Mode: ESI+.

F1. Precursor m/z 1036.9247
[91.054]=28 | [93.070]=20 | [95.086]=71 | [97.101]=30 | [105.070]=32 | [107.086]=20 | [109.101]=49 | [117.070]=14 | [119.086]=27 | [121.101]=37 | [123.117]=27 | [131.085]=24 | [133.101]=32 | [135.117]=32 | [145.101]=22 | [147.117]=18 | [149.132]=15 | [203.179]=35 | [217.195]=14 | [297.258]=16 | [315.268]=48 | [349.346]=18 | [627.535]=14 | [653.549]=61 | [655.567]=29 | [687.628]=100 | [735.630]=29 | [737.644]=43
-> Likely formula C67H118O6 ([M+NH4]+, ion C67H122NO6+). (p = 0.96). Observed at 73.1 min.

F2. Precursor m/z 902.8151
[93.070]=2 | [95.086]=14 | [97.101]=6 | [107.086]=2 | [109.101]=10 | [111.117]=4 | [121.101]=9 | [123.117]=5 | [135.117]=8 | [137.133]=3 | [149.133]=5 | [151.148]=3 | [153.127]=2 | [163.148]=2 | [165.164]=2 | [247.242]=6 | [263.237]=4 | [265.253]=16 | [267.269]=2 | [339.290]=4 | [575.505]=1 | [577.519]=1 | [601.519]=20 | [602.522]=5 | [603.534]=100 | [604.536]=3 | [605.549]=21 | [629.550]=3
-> Lipid: TG 54:3 (C57H104O6, [M+NH4]+). Sum composition; the individual chains are not resolved. Observed at 74.2 min.

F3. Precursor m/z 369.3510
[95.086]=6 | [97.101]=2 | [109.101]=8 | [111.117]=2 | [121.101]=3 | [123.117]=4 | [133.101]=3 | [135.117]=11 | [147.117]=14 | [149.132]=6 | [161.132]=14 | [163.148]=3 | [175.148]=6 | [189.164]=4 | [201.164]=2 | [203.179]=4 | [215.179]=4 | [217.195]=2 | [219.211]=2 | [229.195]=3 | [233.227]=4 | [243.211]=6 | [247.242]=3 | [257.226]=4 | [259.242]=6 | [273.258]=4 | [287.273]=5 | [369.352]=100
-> Composition C27H45+; not identified further. Class: Steroids and steroid derivatives. (p = 1.00). Observed at 72.7 min.

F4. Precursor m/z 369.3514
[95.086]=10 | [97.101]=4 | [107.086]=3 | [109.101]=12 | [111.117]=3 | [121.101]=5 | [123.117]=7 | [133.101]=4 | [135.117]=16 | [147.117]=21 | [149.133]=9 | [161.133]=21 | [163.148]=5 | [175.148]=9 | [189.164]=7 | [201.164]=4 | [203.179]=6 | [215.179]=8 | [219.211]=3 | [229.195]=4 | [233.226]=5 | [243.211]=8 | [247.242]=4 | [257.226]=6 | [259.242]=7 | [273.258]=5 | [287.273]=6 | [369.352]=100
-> Composition C27H45+; not identified further. (p = 1.00). Observed at 73.8 min.

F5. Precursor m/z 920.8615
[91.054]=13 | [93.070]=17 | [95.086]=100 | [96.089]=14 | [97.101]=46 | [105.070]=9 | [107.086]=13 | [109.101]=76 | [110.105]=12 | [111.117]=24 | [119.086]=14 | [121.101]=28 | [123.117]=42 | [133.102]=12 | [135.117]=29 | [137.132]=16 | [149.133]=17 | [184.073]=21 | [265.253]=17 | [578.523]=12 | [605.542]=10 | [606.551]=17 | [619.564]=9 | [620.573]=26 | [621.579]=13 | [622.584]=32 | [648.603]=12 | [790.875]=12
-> Tentative composition C58H114NO6+. Observed at 73.1 min.

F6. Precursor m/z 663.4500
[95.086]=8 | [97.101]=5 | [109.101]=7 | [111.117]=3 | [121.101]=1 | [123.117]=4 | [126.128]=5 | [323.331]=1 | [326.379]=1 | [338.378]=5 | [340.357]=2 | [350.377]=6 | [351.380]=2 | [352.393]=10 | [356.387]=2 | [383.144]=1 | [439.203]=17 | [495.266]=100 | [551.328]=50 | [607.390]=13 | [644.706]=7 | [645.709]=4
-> Formula C42H63O4P, ion [M+H]+. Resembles Tris(2,4-di-tert-butylphenyl)phosphate (CC(C)(C)c1ccc(OP(=O)(Oc2ccc(C(C)(C)C)cc2C(C)(C)C)Oc2ccc(C(C)(C)C)cc2C(C)(C)C)c(C(C)(C)C)c1) but not peak for peak; possibly an isomer. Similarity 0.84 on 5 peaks. Observed at 74.0 min.

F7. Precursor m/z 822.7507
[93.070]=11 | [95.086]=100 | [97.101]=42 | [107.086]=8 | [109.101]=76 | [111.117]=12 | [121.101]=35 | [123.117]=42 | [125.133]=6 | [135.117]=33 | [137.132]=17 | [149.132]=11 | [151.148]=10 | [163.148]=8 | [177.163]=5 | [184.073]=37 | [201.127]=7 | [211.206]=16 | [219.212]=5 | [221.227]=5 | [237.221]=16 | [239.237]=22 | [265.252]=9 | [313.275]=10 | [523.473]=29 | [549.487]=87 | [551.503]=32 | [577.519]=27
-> [M+NH4]+ of TG 48:1, C51H96O6 (rule-based lipid annotation). Only the total of carbons and double bonds is known. Observed at 73.0 min.

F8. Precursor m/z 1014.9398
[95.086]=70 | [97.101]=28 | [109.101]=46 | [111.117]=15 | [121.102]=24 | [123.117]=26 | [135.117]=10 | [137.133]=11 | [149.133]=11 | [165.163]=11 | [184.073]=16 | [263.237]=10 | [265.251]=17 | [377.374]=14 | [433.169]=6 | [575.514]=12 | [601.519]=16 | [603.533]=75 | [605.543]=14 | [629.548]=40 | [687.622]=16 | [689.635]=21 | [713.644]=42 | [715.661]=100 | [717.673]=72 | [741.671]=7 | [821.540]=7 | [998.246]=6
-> Composition C65H124NO6+; not identified further. (p = 0.99). Observed at 73.9 min.

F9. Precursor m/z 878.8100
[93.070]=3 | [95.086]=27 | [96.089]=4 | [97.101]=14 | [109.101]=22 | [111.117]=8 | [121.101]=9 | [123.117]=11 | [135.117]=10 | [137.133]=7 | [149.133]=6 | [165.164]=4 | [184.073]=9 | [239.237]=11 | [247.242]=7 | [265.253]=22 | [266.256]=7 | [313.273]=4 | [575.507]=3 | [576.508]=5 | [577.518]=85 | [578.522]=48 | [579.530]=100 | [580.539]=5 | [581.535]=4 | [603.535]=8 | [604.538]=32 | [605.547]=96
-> Likely formula C55H104O6 ([M+NH4]+, ion C55H108NO6+). (p = 0.99). Observed at 74.8 min.

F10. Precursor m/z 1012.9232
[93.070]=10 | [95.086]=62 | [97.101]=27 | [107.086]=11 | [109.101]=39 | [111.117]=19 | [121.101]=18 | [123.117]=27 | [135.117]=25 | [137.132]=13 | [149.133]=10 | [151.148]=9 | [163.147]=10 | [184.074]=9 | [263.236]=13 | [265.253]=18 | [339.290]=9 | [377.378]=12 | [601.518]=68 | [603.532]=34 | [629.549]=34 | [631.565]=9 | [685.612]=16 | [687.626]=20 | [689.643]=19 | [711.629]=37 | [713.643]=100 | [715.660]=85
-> triacylglycerol; TG 62:4; C65H118O6; [M+NH4]+. Sum composition; the individual chains are not resolved. Observed at 73.4 min.

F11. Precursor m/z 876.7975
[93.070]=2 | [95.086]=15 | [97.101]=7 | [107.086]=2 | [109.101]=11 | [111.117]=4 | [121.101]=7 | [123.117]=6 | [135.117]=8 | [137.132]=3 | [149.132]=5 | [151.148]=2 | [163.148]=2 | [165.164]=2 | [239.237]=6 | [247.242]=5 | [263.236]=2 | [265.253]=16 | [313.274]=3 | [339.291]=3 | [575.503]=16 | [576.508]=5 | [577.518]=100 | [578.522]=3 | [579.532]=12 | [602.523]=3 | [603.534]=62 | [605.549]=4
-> triacylglycerol; TG 52:2; C55H102O6; [M+NH4]+. Observed at 73.5 min.

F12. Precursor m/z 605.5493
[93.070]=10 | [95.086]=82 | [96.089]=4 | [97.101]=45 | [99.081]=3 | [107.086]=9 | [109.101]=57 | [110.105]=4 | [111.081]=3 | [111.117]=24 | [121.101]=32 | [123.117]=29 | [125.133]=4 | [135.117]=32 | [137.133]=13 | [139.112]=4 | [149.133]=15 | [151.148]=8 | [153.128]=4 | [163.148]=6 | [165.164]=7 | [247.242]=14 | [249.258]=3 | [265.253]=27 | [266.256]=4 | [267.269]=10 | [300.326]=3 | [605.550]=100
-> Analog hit: DG 34:1 | [M+H-H2O]+ | delta +28.0313 | +C2H4. (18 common, 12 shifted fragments) Ion formula C39H73O4+. The scaffold is a hypothesis. Observed at 72.7 min.

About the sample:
Source: Mus musculus; MERS coronavirus
Acquired on: LTQ Orbitrap Velos
Sample: dose: 5x10^4 pfu; strain: C57BL/6J-hDPP4; time: day 2; method: lipidomics LC-MS/MS positive mode, LTQ Orbitrap Velos, HSS T3; treatment: icMERS-CoV MA1 infection, 5x10^4 pfu; material: lung
Study: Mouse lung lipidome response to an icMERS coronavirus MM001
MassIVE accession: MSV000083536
